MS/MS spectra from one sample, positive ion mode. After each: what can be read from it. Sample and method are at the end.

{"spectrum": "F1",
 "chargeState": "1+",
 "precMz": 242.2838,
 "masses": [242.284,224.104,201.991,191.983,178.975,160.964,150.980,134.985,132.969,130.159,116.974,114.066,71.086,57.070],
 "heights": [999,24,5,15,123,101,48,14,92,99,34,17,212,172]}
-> Composition C16H36N+; not identified further. Likely class: Organonitrogen compounds. RT = 5.3 min.
Peak assignments: m/z 57.070 C4H9+ (loss of C12H27N) | m/z 71.086 C5H11+ (loss of C11H25N) | m/z 130.159 C8H20N+ (loss of C8H16) | m/z 242.284 precursor

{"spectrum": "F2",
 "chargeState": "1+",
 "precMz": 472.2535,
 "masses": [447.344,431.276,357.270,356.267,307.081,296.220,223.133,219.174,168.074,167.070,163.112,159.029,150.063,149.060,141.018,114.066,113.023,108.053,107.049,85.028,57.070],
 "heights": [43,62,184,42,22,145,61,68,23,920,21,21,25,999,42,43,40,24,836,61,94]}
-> Ion C23H38NO9+, likely [M+NH4]+ of C23H34O9; structure open. RT = 4.9 min.
Possible structures for C23H34O9 [M+NH4]+ (probability): CC(C)(C)c1cc(CCC(=O)OC2OC(C(=O)O)C(O)C(O)C2O)cc(C(C)(C)C)c1O (in silico): 19% | other: 81%
Peak assignments: m/z 57.070 C4H9+ | m/z 85.028 C4H5O2+ | m/z 107.049 C7H7O+ | m/z 141.018 C6H5O4+ | m/z 149.060 C9H9O2+ | m/z 167.070 C9H11O3+ | m/z 219.174 C15H23O+ | m/z 223.133 C13H19O3+

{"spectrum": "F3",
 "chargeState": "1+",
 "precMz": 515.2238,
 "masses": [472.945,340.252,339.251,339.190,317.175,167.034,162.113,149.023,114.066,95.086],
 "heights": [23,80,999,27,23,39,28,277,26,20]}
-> Not annotated. RT = 5.1 min

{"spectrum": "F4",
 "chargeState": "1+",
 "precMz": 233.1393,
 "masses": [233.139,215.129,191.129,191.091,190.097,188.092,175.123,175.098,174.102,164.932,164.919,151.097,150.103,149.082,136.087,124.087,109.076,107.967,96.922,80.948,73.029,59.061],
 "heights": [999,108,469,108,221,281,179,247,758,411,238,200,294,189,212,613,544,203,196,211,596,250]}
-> Composition C12H17N4O+; not identified further. This ion alone may not settle the call. RT = 11.8 min.
Peak assignments: m/z 59.061 C2H7N2+ (loss of C10H10N2O) | m/z 109.076 C6H9N2+ (loss of C6H8N2O) | m/z 124.087 C6H10N3+ (loss of C6H7NO) | m/z 136.087 C7H10N3+ (loss of C5H7NO) | m/z 149.082 C7H9N4+ (loss of C5H8O) | m/z 150.103 C8H12N3+ (loss of C4H5NO) | m/z 151.097 C7H11N4+ (loss of C5H6O) | m/z 174.102 C10H12N3+ (loss of C2H5NO) | m/z 175.098 C9H11N4+ (loss of C3H6O) | m/z 175.123 C11H15N2+ (loss of CH2N2O) | m/z 190.097 C10H12N3O+ (loss of C2H5N) | m/z 191.129 C10H15N4+ (loss of C2H2O) | m/z 215.129 C12H15N4+ (loss of H2O) | m/z 233.139 precursor

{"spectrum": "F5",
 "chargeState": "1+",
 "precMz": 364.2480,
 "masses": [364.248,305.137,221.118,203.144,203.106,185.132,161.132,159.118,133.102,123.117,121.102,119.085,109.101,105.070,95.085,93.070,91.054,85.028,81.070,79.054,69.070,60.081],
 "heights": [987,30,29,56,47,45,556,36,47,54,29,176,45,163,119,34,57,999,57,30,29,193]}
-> Composition C21H34NO4+; not identified further. Likely class: Fatty Acyls. RT = 4.7 min.
Peak assignments: m/z 60.081 C3H10N+ | m/z 81.070 C6H9+ | m/z 85.028 C4H5O2+ | m/z 91.054 C7H7+ | m/z 95.085 C7H11+ | m/z 105.070 C8H9+ | m/z 109.101 C8H13+ | m/z 119.085 C9H11+ | m/z 123.117 C9H15+ | m/z 133.102 C10H13+ | m/z 161.132 C12H17+ | m/z 185.132 C14H17+ (loss of C7H17NO4) | m/z 203.106 C13H15O2+ (loss of C8H19NO2) | m/z 203.144 C14H19O+ (loss of C7H15NO3) | m/z 364.248 precursor

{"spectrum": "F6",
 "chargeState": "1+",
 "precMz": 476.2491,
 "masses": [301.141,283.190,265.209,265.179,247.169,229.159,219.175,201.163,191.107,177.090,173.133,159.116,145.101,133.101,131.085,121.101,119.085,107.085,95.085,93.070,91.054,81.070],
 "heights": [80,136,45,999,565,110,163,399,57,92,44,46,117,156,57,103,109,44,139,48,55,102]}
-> Ion C22H38NO10+, likely [M+NH4]+ of C22H34O10; structure open. RT = 4.8 min.
Peak assignments: m/z 81.070 C6H9+ | m/z 91.054 C7H7+ | m/z 93.070 C7H9+ | m/z 95.085 C7H11+ | m/z 107.085 C8H11+ | m/z 119.085 C9H11+ | m/z 121.101 C9H13+ | m/z 131.085 C10H11+ | m/z 133.101 C10H13+ | m/z 145.101 C11H13+ | m/z 159.116 C12H15+ | m/z 173.133 C13H17+ | m/z 177.090 C11H13O2+ | m/z 191.107 C12H15O2+ | m/z 201.163 C15H21+ | m/z 219.175 C15H23O+ | m/z 229.159 C16H21O+ | m/z 247.169 C16H23O2+ | m/z 265.179 C16H25O3+ | m/z 283.190 C16H27O4+ (loss of C6H11NO6)

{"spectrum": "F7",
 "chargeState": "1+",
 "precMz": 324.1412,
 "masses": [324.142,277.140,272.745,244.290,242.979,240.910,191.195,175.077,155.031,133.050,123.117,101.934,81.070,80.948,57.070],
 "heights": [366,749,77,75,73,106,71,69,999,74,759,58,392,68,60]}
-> Ion C14H23NNaO6+, likely [M+Na]+ of C14H23NO6; structure open. Likely class: Fatty Acyls. RT = 5.5 min.
Peak assignments: m/z 57.070 C4H9+ | m/z 81.070 C6H9+ | m/z 123.117 C9H15+ | m/z 133.050 C5H9O4+ (loss of C9H14NNaO2) | m/z 155.031 C5H8NaO4+ (loss of C9H15NO2) | m/z 324.142 precursor

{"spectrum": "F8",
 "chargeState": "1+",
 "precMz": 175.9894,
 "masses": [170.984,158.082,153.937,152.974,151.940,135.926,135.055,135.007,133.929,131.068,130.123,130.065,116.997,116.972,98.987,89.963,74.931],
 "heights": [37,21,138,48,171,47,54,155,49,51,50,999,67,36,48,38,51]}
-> No confident match or formula. RT = 6.9 min

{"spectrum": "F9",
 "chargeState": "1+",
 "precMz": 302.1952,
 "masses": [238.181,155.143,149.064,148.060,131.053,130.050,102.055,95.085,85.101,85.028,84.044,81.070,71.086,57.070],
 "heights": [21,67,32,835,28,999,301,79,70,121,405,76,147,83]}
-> [M+H]+ of Glu-C10:0 (C15H27NO5); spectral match. CCCCCCCCCC(=O)NC(CCC(=O)O)C(=O)O. RT = 4.8 min.
Peak assignments: m/z 57.070 C4H9+ (*CCCC) | m/z 71.086 C5H11+ (*CCCCC) | m/z 81.070 C6H9+ | m/z 84.044 C4H6NO+ | m/z 85.101 C6H13+ (*CCCCCC) | m/z 95.085 C7H11+ | m/z 102.055 C4H8NO2+ | m/z 130.050 C5H8NO3+ (loss of C10H20O2) | m/z 148.060 C5H10NO4+ (*NC(CCC(=O)O)C(=O)O) | m/z 155.143 C10H19O+ (*C(=O)CCCCCCCCC)

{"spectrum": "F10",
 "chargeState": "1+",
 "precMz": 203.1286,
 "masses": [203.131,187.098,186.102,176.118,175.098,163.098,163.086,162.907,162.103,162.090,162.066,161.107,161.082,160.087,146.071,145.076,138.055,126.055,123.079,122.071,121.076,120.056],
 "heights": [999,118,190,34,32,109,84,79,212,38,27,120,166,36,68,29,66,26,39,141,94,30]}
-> No annotation. RT = 11.7 min

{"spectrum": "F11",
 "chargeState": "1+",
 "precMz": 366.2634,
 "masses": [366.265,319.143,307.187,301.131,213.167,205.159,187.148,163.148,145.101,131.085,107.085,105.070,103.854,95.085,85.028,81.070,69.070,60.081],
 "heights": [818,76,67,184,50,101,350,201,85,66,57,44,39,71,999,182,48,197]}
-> Composition C21H36NO4+; not identified further. Likely class: Fatty Acyls. RT = 4.9 min.
Peak assignments: m/z 60.081 C3H10N+ | m/z 69.070 C5H9+ | m/z 81.070 C6H9+ | m/z 85.028 C4H5O2+ | m/z 95.085 C7H11+ | m/z 105.070 C8H9+ | m/z 107.085 C8H11+ | m/z 131.085 C10H11+ | m/z 145.101 C11H13+ | m/z 163.148 C12H19+ | m/z 187.148 C14H19+ (loss of C7H17NO4) | m/z 205.159 C14H21O+ (loss of C7H15NO3) | m/z 366.265 precursor

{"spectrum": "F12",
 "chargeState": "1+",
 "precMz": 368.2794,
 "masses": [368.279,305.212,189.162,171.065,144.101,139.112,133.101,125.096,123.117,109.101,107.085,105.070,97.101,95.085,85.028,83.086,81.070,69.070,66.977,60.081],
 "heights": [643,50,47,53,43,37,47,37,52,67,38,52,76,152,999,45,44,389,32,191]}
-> Composition C21H38NO4+; not identified further. Likely class: Fatty Acyls. RT = 5.1 min.
Peak assignments: m/z 60.081 C3H10N+ | m/z 69.070 C5H9+ | m/z 81.070 C6H9+ | m/z 83.086 C6H11+ | m/z 85.028 C4H5O2+ | m/z 95.085 C7H11+ | m/z 97.101 C7H13+ | m/z 105.070 C8H9+ | m/z 109.101 C8H13+ | m/z 123.117 C9H15+ | m/z 133.101 C10H13+ | m/z 144.101 C7H14NO2+ | m/z 171.065 C8H11O4+ (loss of C13H27N) | m/z 305.212 C19H29O3+ (loss of C2H9NO) | m/z 368.279 precursor

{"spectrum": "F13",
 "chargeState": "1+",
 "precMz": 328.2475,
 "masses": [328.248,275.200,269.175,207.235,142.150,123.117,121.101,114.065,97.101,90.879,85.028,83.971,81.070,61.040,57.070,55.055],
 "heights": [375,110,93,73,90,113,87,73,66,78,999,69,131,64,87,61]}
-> Composition C18H34NO4+; not identified further. RT = 5.1 min.
Peak assignments: m/z 55.055 C4H7+ | m/z 57.070 C4H9+ | m/z 81.070 C6H9+ | m/z 85.028 C4H5O2+ | m/z 97.101 C7H13+ | m/z 121.101 C9H13+ | m/z 123.117 C9H15+ | m/z 269.175 C15H25O4+ (loss of C3H9N) | m/z 275.200 C18H27O2+ (loss of 2 H2O + NH3) | m/z 328.248 precursor

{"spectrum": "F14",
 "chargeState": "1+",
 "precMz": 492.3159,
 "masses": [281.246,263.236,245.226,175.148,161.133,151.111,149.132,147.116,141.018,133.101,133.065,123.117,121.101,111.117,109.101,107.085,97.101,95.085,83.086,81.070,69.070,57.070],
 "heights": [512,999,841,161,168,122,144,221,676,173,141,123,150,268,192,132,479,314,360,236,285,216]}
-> Ion C24H46NO9+, likely [M+NH4]+ of C24H42O9; structure open. Likely class: Fatty Acyls. RT = 5.2 min.
Possible structures for C24H42O9 [M+NH4]+ (probability): CCCCCCC(CC=CCCCCCCCC(=O)O)OC1OC(C(=O)O)C(O)C(O)C1O (in silico): 8% | CCCCCCCCC=CC(CCCCCCC(=O)O)OC1OC(C(=O)O)C(O)C(O)C1O (in silico): 3% | other: 89%
Peak assignments: m/z 57.070 C4H9+ | m/z 69.070 C5H9+ | m/z 81.070 C6H9+ | m/z 83.086 C6H11+ | m/z 95.085 C7H11+ | m/z 97.101 C7H13+ | m/z 107.085 C8H11+ | m/z 109.101 C8H13+ | m/z 111.117 C8H15+ | m/z 121.101 C9H13+ | m/z 123.117 C9H15+ | m/z 133.065 C9H9O+ | m/z 133.101 C10H13+ | m/z 141.018 C6H5O4+ | m/z 147.116 C11H15+ | m/z 149.132 C11H17+ | m/z 151.111 C10H15O+ | m/z 161.133 C12H17+ | m/z 175.148 C13H19+ | m/z 245.226 C18H29+ | m/z 263.236 C18H31O+

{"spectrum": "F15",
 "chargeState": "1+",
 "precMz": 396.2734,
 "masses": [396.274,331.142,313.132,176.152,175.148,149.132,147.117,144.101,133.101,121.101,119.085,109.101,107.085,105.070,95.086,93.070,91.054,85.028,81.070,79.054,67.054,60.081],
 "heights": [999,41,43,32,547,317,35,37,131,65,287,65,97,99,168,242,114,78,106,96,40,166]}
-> Composition C22H38NO5+; not identified further. RT = 5.0 min.
Peak assignments: m/z 60.081 C3H10N+ | m/z 67.054 C5H7+ | m/z 79.054 C6H7+ | m/z 81.070 C6H9+ | m/z 85.028 C4H5O2+ | m/z 91.054 C7H7+ | m/z 93.070 C7H9+ | m/z 95.086 C7H11+ | m/z 105.070 C8H9+ | m/z 107.085 C8H11+ | m/z 109.101 C8H13+ | m/z 119.085 C9H11+ | m/z 121.101 C9H13+ | m/z 133.101 C10H13+ | m/z 144.101 C7H14NO2+ | m/z 147.117 C11H15+ | m/z 149.132 C11H17+ | m/z 175.148 C13H19+ | m/z 396.274 precursor

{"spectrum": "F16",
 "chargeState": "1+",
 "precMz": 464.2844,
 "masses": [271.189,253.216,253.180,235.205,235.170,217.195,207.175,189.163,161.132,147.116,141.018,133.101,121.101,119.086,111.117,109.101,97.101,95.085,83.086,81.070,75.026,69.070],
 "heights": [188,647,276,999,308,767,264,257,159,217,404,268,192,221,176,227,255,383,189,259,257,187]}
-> Ion C22H42NO9+, likely [M+NH4]+ of C22H38O9; structure open. RT = 4.7 min.
Peak assignments: m/z 69.070 C5H9+ | m/z 81.070 C6H9+ | m/z 83.086 C6H11+ | m/z 95.085 C7H11+ | m/z 97.101 C7H13+ | m/z 109.101 C8H13+ | m/z 111.117 C8H15+ | m/z 119.086 C9H11+ | m/z 121.101 C9H13+ | m/z 133.101 C10H13+ | m/z 141.018 C6H5O4+ | m/z 147.116 C11H15+ | m/z 161.132 C12H17+ | m/z 189.163 C14H21+ | m/z 207.175 C14H23O+ | m/z 217.195 C16H25+ | m/z 235.170 C15H23O2+ | m/z 235.205 C16H27O+ | m/z 253.180 C15H25O3+ | m/z 253.216 C16H29O2+ | m/z 271.189 C15H27O4+ (loss of C7H15NO5)

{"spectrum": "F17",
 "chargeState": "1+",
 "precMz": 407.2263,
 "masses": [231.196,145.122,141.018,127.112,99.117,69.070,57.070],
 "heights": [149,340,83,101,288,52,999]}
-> Ion C19H35O9+, likely [M+H]+ of C19H34O9; structure open. Likely class: Fatty Acyls. RT = 4.8 min.
Possible structures for C19H34O9 [M+H]+ (probability): CCCCC(CC)C(=O)OCC(C)(C)COC1OC(C(=O)O)C(O)C(O)C1O (in silico): 11% | other: 89%
Peak assignments: m/z 57.070 C4H9+ | m/z 69.070 C5H9+ | m/z 99.117 C7H15+ | m/z 127.112 C8H15O+ | m/z 141.018 C6H5O4+ | m/z 145.122 C8H17O2+ | m/z 231.196 C13H27O3+ (loss of C6H8O6)

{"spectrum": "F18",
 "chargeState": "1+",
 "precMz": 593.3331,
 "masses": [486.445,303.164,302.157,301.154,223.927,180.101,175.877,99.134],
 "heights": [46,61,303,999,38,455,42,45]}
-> Ion C33H45N4O6+, likely [M+H]+ of C33H44N4O6; structure open. Likely class: Tetrapyrroles and derivatives. RT = 6.5 min.
Possible structures for C33H44N4O6 [M+H]+ (probability): Urobilinogen, CCC1=C(C)C(Cc2[nH]c(Cc3[nH]c(CC4NC(=O)C(C)=C4CC)c(C)c3CCC(=O)O)c(CCC(=O)O)c2C)NC1=O: 45% | other: 55%
Peak assignments: m/z 180.101 C10H14NO2+ | m/z 301.154 C17H21N2O3+

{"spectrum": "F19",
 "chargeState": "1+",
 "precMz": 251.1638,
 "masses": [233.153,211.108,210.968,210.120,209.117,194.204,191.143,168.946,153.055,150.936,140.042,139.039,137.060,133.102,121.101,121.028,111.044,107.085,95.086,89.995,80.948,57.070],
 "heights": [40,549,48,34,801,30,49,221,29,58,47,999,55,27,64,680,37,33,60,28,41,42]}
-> Ion C15H23O3+, likely [M+H]+ of C15H22O3; structure open. Likely class: Benzene and substituted derivatives. RT = 5.2 min.
Possible structures for C15H22O3 [M+H]+ (probability): 2-Ethylhexyl salicylate, CCCCC(CC)COC(=O)c1ccccc1O: 17% | Octylparaben, CCCCCCCCOC(=O)c1ccc(O)cc1: 4% | propan-2-yl 4-pentoxybenzoate, CCCCCOc1ccc(C(=O)OC(C)C)cc1: 3% | other: 76%
Peak assignments: m/z 57.070 C4H9+ (loss of C11H14O3) | m/z 95.086 C7H11+ (loss of C8H12O3) | m/z 121.028 C7H5O2+ (loss of C8H18O) | m/z 121.101 C9H13+ (loss of C6H10O3) | m/z 137.060 C8H9O2+ (loss of C7H14O) | m/z 139.039 C7H7O3+ (loss of C8H16) | m/z 191.143 C13H19O+ (loss of C2H4O2) | m/z 209.117 C12H17O3+ (loss of C3H6)

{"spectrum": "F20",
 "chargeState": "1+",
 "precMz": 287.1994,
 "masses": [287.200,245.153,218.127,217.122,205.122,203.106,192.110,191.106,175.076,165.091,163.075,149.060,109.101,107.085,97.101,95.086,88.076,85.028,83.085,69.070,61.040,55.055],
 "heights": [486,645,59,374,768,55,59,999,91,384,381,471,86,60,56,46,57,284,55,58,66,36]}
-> Composition C19H27O2+; not identified further. Likely class: Prenol lipids. RT = 5.2 min.
Peak assignments: m/z 69.070 C5H9+ | m/z 83.085 C6H11+ | m/z 85.028 C4H5O2+ | m/z 95.086 C7H11+ (loss of C12H16O2) | m/z 97.101 C7H13+ (loss of C12H14O2) | m/z 107.085 C8H11+ (loss of C11H16O2) | m/z 109.101 C8H13+ (loss of C11H14O2) | m/z 149.060 C9H9O2+ (loss of C10H18) | m/z 163.075 C10H11O2+ (loss of C9H16) | m/z 165.091 C10H13O2+ (loss of C9H14) | m/z 175.076 C11H11O2+ (loss of C8H16) | m/z 191.106 C12H15O2+ (loss of C7H12) | m/z 203.106 C13H15O2+ (loss of C6H12) | m/z 205.122 C13H17O2+ (loss of C6H10) | m/z 217.122 C14H17O2+ (loss of C5H10) | m/z 245.153 C16H21O2+ (loss of C3H6) | m/z 287.200 precursor

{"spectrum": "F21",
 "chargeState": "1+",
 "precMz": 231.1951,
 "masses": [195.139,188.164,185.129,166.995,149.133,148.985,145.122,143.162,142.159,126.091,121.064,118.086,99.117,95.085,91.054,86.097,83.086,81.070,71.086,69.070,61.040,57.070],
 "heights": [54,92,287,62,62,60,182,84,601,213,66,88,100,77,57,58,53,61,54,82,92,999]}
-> Ion C13H27O3+, likely [M+H]+ of C13H26O3; structure open. Likely class: Fatty Acyls. RT = 4.8 min.
Peak assignments: m/z 57.070 C4H9+ (loss of C9H18O3) | m/z 69.070 C5H9+ (loss of C8H18O3) | m/z 71.086 C5H11+ (loss of C8H16O3) | m/z 81.070 C6H9+ (loss of C7H18O3) | m/z 83.086 C6H11+ (loss of C7H16O3) | m/z 91.054 C7H7+ (loss of C6H20O3) | m/z 95.085 C7H11+ (loss of C6H16O3) | m/z 99.117 C7H15+ (loss of C6H12O3) | m/z 145.122 C8H17O2+ (loss of C5H10O) | m/z 149.133 C11H17+ (loss of C2H10O3)

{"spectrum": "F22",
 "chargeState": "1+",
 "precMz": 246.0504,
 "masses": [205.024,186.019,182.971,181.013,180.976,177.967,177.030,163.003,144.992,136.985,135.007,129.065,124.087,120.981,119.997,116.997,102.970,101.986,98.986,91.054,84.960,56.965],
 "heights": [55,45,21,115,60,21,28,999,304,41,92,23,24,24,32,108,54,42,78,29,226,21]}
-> Unassigned. RT = 6.5 min

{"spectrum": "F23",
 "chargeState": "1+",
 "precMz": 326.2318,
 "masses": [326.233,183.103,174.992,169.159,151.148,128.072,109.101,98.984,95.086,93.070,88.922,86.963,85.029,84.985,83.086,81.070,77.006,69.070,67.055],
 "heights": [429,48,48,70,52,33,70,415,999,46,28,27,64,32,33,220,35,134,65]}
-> Composition C18H32NO4+; not identified further. This ion alone may not settle the call. RT = 5.2 min.
Peak assignments: m/z 67.055 C5H7+ | m/z 69.070 C5H9+ | m/z 81.070 C6H9+ | m/z 85.029 C4H5O2+ | m/z 93.070 C7H9+ | m/z 95.086 C7H11+ | m/z 109.101 C8H13+ | m/z 151.148 C11H19+ (loss of C7H13NO4) | m/z 169.159 C11H21O+ (loss of C7H11NO3) | m/z 326.233 precursor

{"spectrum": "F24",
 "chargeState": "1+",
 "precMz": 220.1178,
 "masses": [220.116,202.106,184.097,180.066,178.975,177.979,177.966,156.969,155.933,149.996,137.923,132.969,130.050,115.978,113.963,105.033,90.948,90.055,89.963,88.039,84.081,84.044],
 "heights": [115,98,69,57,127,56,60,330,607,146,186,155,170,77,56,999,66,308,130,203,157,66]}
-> Ion C9H18NO5+, likely [M+H]+ of C9H17NO5; structure open. RT = 7.5 min.
Possible structures for C9H17NO5 [M+H]+ (probability): pantothenic acid, CC(C)(CO)C(O)C(=O)NCCC(=O)O: 8% | 2-[(2,4-dihydroxy-3,3-dimethylbutanoyl)amino]propanoic acid, CC(NC(=O)C(O)C(C)(C)CO)C(=O)O: 5% | other: 87%
Peak assignments: m/z 84.044 C4H6NO+ (loss of C5H12O4) | m/z 84.081 C5H10N+ (loss of C4H8O5) | m/z 88.039 C3H6NO2+ (loss of C6H12O3) | m/z 90.055 C3H8NO2+ (loss of C6H10O3) | m/z 105.033 C7H5O+ (loss of C2H13NO4) | m/z 130.050 C5H8NO3+ (loss of C4H10O2) | m/z 184.097 C9H14NO3+ (loss of 2 H2O) | m/z 220.116 precursor

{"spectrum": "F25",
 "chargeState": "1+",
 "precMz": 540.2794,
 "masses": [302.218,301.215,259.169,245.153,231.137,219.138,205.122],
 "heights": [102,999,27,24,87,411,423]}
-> Ion C27H42NO10+, likely [M+NH4]+ of C27H38O10; structure open. Likely class: Prenol lipids. RT = 5.6 min.
Peak assignments: m/z 205.122 C13H17O2+ | m/z 219.138 C14H19O2+ | m/z 301.215 C20H29O2+

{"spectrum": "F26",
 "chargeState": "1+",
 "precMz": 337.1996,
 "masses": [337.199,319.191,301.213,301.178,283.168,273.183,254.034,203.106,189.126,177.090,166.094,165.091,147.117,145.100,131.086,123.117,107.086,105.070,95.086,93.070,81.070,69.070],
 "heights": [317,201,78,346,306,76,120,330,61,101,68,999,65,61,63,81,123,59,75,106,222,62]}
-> Composition C19H29O5+; not identified further. RT = 4.9 min.
Peak assignments: m/z 69.070 C5H9+ | m/z 81.070 C6H9+ | m/z 93.070 C7H9+ | m/z 95.086 C7H11+ | m/z 105.070 C8H9+ | m/z 107.086 C8H11+ | m/z 123.117 C9H15+ | m/z 131.086 C10H11+ | m/z 145.100 C11H13+ (loss of C8H16O5) | m/z 147.117 C11H15+ (loss of C8H14O5) | m/z 165.091 C10H13O2+ (loss of C9H16O3) | m/z 177.090 C11H13O2+ (loss of C8H16O3) | m/z 189.126 C13H17O+ (loss of C6H12O4) | m/z 203.106 C13H15O2+ (loss of C6H14O3) | m/z 283.168 C19H23O2+ (loss of 3 H2O) | m/z 301.178 C19H25O3+ (loss of 2 H2O) | m/z 319.191 C19H27O4+ (loss of H2O) | m/z 337.199 precursor

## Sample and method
Organism: Homo sapiens
MS platform: Q Exactive
Study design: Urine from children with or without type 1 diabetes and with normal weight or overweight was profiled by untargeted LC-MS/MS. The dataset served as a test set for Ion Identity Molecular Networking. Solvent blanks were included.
Run details: method: C18 RP-UHPLC, positive mode, Q Exactive; clinical group: no diabetes, overweight; material: urine
Data set: IIN - Seed Urine Data
